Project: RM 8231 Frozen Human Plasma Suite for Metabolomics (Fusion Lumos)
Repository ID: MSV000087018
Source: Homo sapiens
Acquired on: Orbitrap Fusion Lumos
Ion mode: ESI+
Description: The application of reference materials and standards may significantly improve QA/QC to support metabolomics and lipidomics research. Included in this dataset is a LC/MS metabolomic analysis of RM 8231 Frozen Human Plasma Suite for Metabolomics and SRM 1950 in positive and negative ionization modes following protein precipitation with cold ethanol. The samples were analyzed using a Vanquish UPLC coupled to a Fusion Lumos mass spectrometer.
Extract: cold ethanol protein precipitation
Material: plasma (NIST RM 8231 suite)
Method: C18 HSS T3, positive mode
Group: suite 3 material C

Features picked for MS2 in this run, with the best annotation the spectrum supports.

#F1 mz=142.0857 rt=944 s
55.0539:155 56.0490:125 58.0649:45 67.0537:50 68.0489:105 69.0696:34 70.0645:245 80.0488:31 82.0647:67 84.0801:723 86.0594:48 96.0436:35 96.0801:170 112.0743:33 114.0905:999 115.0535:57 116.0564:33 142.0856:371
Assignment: The ion is C7H12NO2+.
Annotated peaks: 142.0856 = C7H12NO2+ precursor; 114.0905 = C6H12NO+ (CO lost); 96.0801 = C6H10N+ (CH2O2 lost); 86.0594 = C4H8NO+ (C3H4O lost); 84.0801 = C5H10N+ (C2H2O2 lost); 82.0647 = C5H8N+ (C2H4O2 lost); 70.0645 = C4H8N+ (C3H4O2 lost); 68.0489 = C4H6N+ (C3H6O2 lost); 67.0537 = C5H7+ (C2H5NO2 lost); 58.0649 = C3H8N+ (C4H4O2 lost); 56.0490 = C3H6N+ (C4H6O2 lost); 55.0539 = C4H7+ (C3H5NO2 lost)

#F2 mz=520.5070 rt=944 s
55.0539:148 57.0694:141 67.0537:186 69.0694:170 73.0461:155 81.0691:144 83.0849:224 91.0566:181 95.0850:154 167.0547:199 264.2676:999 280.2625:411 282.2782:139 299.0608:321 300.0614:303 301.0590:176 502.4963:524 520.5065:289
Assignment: Fragments are those of a ceramide. Mass fits Cer 18:1;O2/16:0, C34H67NO3, as [M+H-H2O]+.
Annotated peaks: 520.5065 = C34H66NO2+ precursor; 280.2625 = C18H34NO+; 264.2676 = C18H34N+; 95.0850 = C7H11+; 83.0849 = C6H11+; 81.0691 = C6H9+; 69.0694 = C5H9+; 67.0537 = C5H7+; 57.0694 = C4H9+; 55.0539 = C4H7+

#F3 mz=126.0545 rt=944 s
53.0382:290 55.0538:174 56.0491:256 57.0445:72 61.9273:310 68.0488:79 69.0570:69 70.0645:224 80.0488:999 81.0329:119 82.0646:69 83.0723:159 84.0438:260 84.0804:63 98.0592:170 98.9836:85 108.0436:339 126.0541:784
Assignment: The ion is C6H8NO2+.
Annotated peaks: 126.0541 = C6H8NO2+ precursor; 108.0436 = C6H6NO+ (H2O lost); 98.0592 = C5H8NO+ (CO lost); 84.0438 = C4H6NO+ (C2H2O lost); 82.0646 = C5H8N+ (CO2 lost); 81.0329 = C5H5O+ (CH3NO lost); 80.0488 = C5H6N+ (CH2O2 lost); 70.0645 = C4H8N+ (C2O2 lost); 68.0488 = C4H6N+ (C2H2O2 lost); 56.0491 = C3H6N+ (C3H2O2 lost); 55.0538 = C4H7+ (C2HNO2 lost); 53.0382 = C4H5+ (C2H3NO2 lost)

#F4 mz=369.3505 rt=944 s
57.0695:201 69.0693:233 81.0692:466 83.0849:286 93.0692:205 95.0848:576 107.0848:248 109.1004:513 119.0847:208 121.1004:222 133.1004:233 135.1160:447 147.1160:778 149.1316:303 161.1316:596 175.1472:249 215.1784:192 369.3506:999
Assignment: The ion is C27H45+.
Annotated peaks: 369.3506 = C27H45+ precursor; 215.1784 = C16H23+; 175.1472 = C13H19+; 161.1316 = C12H17+; 149.1316 = C11H17+; 147.1160 = C11H15+; 135.1160 = C10H15+; 133.1004 = C10H13+; 121.1004 = C9H13+; 119.0847 = C9H11+; 109.1004 = C8H13+; 107.0848 = C8H11+; 95.0848 = C7H11+; 93.0692 = C7H9+; 83.0849 = C6H11+; 81.0692 = C6H9+; 69.0693 = C5H9+; 57.0695 = C4H9+

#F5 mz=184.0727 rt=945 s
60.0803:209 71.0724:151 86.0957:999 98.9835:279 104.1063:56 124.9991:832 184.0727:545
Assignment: The ion is C5H15NO4P+. May be an in-source fragment.
Annotated peaks: 184.0727 = C5H15NO4P+ precursor; 124.9991 = C2H6O4P+ (C3H9N lost); 104.1063 = C5H14NO+ (HPO3 lost); 98.9835 = H4O4P+ (C5H11N lost); 86.0957 = C5H12N+ (H3PO4 lost); 60.0803 = C3H10N+

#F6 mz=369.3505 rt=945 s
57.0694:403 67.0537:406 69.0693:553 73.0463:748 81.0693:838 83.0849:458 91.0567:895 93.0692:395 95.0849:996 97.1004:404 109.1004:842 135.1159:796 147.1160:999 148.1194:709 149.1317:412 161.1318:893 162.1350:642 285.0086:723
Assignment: The ion is C27H45+. Class: Steroids and steroid derivatives.
Annotated peaks: 161.1318 = C12H17+; 149.1317 = C11H17+; 147.1160 = C11H15+; 135.1159 = C10H15+; 109.1004 = C8H13+; 97.1004 = C7H13+; 95.0849 = C7H11+; 93.0692 = C7H9+; 83.0849 = C6H11+; 81.0693 = C6H9+; 69.0693 = C5H9+; 67.0537 = C5H7+; 57.0694 = C4H9+

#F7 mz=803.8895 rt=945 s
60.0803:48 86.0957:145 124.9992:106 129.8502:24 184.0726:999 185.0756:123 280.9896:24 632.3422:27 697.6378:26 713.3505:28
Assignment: No annotation.

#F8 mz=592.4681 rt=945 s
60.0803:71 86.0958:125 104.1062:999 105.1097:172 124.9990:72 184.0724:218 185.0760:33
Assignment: C32H66NO6P, seen as [M+H]+: LPC O-24:1.
Annotated peaks: 184.0724 = C5H15NO4P+; 124.9990 = C2H6O4P+; 104.1062 = C5H14NO+; 86.0958 = C5H12N+

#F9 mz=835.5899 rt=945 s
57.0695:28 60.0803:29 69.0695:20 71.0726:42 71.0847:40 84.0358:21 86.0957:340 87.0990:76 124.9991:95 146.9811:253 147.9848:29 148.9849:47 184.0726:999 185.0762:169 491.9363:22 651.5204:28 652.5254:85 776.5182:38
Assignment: Not annotated.

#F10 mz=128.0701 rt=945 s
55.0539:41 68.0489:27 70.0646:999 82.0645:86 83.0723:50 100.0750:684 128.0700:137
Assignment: The ion is C6H10NO2+.
Annotated peaks: 128.0700 = C6H10NO2+ precursor; 100.0750 = C5H10NO+ (CO lost); 82.0645 = C5H8N+ (CH2O2 lost); 70.0646 = C4H8N+ (C2H2O2 lost); 55.0539 = C4H7+ (C2H3NO2 lost)

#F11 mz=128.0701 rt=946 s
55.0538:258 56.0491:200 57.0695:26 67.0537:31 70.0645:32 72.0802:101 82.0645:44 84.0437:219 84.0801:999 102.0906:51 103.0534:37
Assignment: The ion is C6H10NO2+.
Annotated peaks: 84.0801 = C5H10N+ (CO2 lost); 84.0437 = C4H6NO+ (C2H4O lost); 82.0645 = C5H8N+ (CH2O2 lost); 72.0802 = C4H10N+ (C2O2 lost); 56.0491 = C3H6N+ (C3H4O2 lost); 55.0538 = C4H7+ (C2H3NO2 lost)

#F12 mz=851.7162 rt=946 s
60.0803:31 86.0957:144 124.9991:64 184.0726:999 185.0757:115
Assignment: Unknown.

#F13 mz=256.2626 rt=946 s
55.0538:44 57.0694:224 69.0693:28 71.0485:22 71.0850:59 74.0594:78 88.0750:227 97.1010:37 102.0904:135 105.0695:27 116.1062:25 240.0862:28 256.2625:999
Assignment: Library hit: Palmitamide; C16H33NO; [M+H]+; CCCCCCCCCCCCCCCC(N)=O. Lipid shorthand: FA 16:0 amide. Chain, branch and double-bond positions are not determined.
Annotated peaks: 256.2625 = C16H34NO+ precursor; 116.1062 = C6H14NO+; 102.0904 = C5H12NO+; 97.1010 = C7H13+; 88.0750 = C4H10NO+; 74.0594 = C3H8NO+; 71.0850 = C5H11+; 71.0485 = C4H7O+; 69.0693 = C5H9+; 57.0694 = C4H9+; 55.0538 = C4H7+

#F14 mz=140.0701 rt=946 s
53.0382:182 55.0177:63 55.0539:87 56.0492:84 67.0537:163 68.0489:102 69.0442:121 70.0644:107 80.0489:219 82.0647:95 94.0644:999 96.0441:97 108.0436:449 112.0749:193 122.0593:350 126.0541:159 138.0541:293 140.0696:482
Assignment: The ion is C7H10NO2+.
Annotated peaks: 140.0696 = C7H10NO2+ precursor; 126.0541 = C6H8NO2+ (CH2 lost); 122.0593 = C7H8NO+ (H2O lost); 112.0749 = C6H10NO+ (CO lost); 108.0436 = C6H6NO+ (CH4O lost); 96.0441 = C5H6NO+ (C2H4O lost); 94.0644 = C6H8N+ (CH2O2 lost); 82.0647 = C5H8N+ (C2H2O2 lost); 80.0489 = C5H6N+ (C2H4O2 lost); 70.0644 = C4H8N+ (C3H2O2 lost); 68.0489 = C4H6N+ (C3H4O2 lost); 67.0537 = C5H7+ (C2H3NO2 lost); 56.0492 = C3H6N+ (C4H4O2 lost); 55.0539 = C4H7+ (C3H3NO2 lost); 55.0177 = C3H3O+ (C4H7NO lost); 53.0382 = C4H5+ (C3H5NO2 lost)

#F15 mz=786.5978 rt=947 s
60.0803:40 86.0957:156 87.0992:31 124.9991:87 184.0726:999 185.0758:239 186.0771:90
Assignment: PC 36:2, C44H84NO8P, [M+H]+; phosphatidylcholine by its class-specific fragments.
Annotated peaks: 184.0726 = C5H15NO4P+; 124.9991 = C2H6O4P+; 86.0957 = C5H12N+

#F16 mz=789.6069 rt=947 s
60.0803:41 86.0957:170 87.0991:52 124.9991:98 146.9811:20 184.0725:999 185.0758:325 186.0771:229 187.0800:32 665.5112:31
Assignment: No annotation.

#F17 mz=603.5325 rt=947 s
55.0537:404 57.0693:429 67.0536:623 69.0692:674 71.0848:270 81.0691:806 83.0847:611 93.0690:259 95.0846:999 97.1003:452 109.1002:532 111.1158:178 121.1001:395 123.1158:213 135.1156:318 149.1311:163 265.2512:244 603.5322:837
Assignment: The ion is C39H71O4+. Class: Glycerolipids.
Annotated peaks: 603.5322 = C39H71O4+ precursor; 265.2512 = C18H33O+; 149.1311 = C11H17+; 135.1156 = C10H15+; 123.1158 = C9H15+; 121.1001 = C9H13+; 111.1158 = C8H15+; 109.1002 = C8H13+; 97.1003 = C7H13+; 95.0846 = C7H11+; 93.0690 = C7H9+; 83.0847 = C6H11+; 81.0691 = C6H9+; 71.0848 = C5H11+; 69.0692 = C5H9+; 67.0536 = C5H7+; 57.0693 = C4H9+; 55.0537 = C4H7+

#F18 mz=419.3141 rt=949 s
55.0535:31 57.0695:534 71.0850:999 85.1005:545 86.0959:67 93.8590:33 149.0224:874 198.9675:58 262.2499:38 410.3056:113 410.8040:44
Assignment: Ion C26H43O4+; neutral C26H42O4, RDBE 6; structure open.
Annotated peaks: 149.0224 = C8H5O3+; 85.1005 = C6H13+; 71.0850 = C5H11+; 57.0695 = C4H9+

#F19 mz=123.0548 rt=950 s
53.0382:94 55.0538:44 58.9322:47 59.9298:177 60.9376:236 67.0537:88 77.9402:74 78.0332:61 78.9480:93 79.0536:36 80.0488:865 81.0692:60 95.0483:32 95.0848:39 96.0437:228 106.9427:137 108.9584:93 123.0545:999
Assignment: Best structure, with high confidence: Nicotinamide, NC(=O)c1cccnc1 (C6H6N2O, [M+H]+). Class: Pyridines and derivatives.
Annotated peaks: 123.0545 = C6H7N2O+ precursor; 96.0437 = C5H6NO+ (HCN lost); 80.0488 = C5H6N+ (HNCO lost); 78.0332 = C5H4N+ (CH3NO lost); 67.0537 = C5H7+ (CN2O lost); 55.0538 = C4H7+ (C2N2O lost); 53.0382 = C4H5+ (C2H2N2O lost)
Possible structures for C6H6N2O [M+H]+ (probability): Nicotinamide, NC(=O)c1cccnc1 (0.97); not listed (0.03)

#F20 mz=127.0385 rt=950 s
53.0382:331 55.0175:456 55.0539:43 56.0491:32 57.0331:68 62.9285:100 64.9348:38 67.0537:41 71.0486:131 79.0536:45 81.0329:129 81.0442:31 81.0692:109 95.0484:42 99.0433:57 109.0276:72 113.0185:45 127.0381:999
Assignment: The ion is C6H7O3+.
Annotated peaks: 127.0381 = C6H7O3+ precursor; 109.0276 = C6H5O2+ (H2O lost); 99.0433 = C5H7O2+ (CO lost); 81.0329 = C5H5O+ (CH2O2 lost); 71.0486 = C4H7O+ (C2O2 lost); 57.0331 = C3H5O+ (C3H2O2 lost); 55.0539 = C4H7+ (C2O3 lost); 55.0175 = C3H3O+ (C3H4O2 lost); 53.0382 = C4H5+ (C2H2O3 lost)

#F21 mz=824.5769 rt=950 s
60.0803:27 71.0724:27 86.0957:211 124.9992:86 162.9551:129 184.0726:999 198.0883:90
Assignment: [M+H]+ of PC 38:5;O, C46H82NO9P.
Annotated peaks: 198.0883 = C6H17NO4P+; 184.0726 = C5H15NO4P+; 124.9992 = C2H6O4P+; 86.0957 = C5H12N+

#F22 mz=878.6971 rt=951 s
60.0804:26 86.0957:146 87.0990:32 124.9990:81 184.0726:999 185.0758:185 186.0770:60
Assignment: Level 3: PC O-44:5 | C52H96NO7P | [M+H]+. Only the total of carbons and double bonds is known.
Annotated peaks: 184.0726 = C5H15NO4P+; 124.9990 = C2H6O4P+; 86.0957 = C5H12N+

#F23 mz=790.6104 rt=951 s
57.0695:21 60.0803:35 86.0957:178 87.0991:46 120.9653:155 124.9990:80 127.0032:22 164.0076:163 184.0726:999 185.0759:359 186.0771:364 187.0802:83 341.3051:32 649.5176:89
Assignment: Not annotated.

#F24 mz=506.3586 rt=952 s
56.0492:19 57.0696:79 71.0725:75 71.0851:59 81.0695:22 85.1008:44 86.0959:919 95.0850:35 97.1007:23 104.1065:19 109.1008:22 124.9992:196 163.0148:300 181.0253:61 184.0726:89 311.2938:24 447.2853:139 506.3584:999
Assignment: The ion is C26H53NO6P+. Class: Glycerophospholipids.
Annotated peaks: 506.3584 = C26H53NO6P+ precursor; 184.0726 = C5H15NO4P+; 181.0253 = C5H10O5P+; 163.0148 = C5H8O4P+; 124.9992 = C2H6O4P+; 86.0959 = C5H12N+; 85.1008 = C6H13+; 71.0851 = C5H11+; 57.0696 = C4H9+

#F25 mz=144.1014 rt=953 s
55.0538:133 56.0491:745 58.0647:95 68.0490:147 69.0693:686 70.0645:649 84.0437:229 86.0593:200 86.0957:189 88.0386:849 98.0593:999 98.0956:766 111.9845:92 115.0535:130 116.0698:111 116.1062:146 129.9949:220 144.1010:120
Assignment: The ion is C7H14NO2+.
Annotated peaks: 144.1010 = C7H14NO2+ precursor; 116.1062 = C6H14NO+ (CO lost); 116.0698 = C5H10NO2+ (C2H4 lost); 98.0956 = C6H12N+ (CH2O2 lost); 98.0593 = C5H8NO+ (C2H6O lost); 88.0386 = C3H6NO2+ (C4H8 lost); 86.0957 = C5H12N+ (C2H2O2 lost); 86.0593 = C4H8NO+ (C3H6O lost); 84.0437 = C4H6NO+ (C3H8O lost); 70.0645 = C4H8N+ (C3H6O2 lost); 69.0693 = C5H9+ (C2H5NO2 lost); 68.0490 = C4H6N+ (C3H8O2 lost); 58.0647 = C3H8N+ (C4H6O2 lost); 56.0491 = C3H6N+ (C4H8O2 lost); 55.0538 = C4H7+ (C3H7NO2 lost)

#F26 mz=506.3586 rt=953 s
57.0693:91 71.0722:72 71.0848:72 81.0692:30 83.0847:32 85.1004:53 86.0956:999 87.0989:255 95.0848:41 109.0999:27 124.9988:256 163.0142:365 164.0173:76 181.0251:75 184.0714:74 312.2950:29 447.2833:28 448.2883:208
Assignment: The ion is C26H53NO6P+. Class: Glycerophospholipids.
Annotated peaks: 184.0714 = C5H15NO4P+; 181.0251 = C5H10O5P+; 163.0142 = C5H8O4P+; 124.9988 = C2H6O4P+; 95.0848 = C7H11+; 86.0956 = C5H12N+; 85.1004 = C6H13+; 71.0848 = C5H11+; 57.0693 = C4H9+

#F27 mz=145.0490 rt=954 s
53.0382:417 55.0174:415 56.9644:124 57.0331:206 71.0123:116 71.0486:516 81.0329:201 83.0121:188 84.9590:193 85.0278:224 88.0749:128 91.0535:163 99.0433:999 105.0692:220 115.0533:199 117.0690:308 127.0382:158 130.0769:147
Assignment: The ion is C6H9O4+.
Annotated peaks: 127.0382 = C6H7O3+ (H2O lost); 99.0433 = C5H7O2+ (CH2O2 lost); 85.0278 = C4H5O2+ (C2H4O2 lost); 83.0121 = C4H3O2+ (C2H6O2 lost); 81.0329 = C5H5O+ (CH2O2 + H2O lost); 71.0486 = C4H7O+ (C2H2O3 lost); 71.0123 = C3H3O2+ (C3H6O2 lost); 57.0331 = C3H5O+ (C3H4O3 lost); 55.0174 = C3H3O+ (C3H6O3 lost); 53.0382 = C4H5+ (C2H4O4 lost)

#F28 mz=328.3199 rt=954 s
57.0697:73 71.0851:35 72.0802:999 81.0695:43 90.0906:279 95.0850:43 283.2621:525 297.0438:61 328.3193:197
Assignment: C20H42NO2+; most likely C20H41NO2 as [M+H]+. No structure assigned. Class: Fatty Acyls.
Annotated peaks: 328.3193 = C20H42NO2+ precursor; 283.2621 = C18H35O2+ (C2H7N lost); 95.0850 = C7H11+; 90.0906 = C4H12NO+; 81.0695 = C6H9+; 72.0802 = C4H10N+; 57.0697 = C4H9+
Possible structures for C20H41NO2 [M+H]+ (probability): 2-(dimethylamino)ethyl hexadecanoate, CCCCCCCCCCCCCCCC(=O)OCCN(C)C (0.16); 1-(dimethylamino)ethyl hexadecanoate, CCCCCCCCCCCCCCCC(=O)OC(C)N(C)C (0.09); not listed (0.75)

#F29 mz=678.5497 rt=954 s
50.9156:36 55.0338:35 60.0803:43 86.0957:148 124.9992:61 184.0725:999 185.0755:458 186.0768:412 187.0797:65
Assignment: Not annotated.
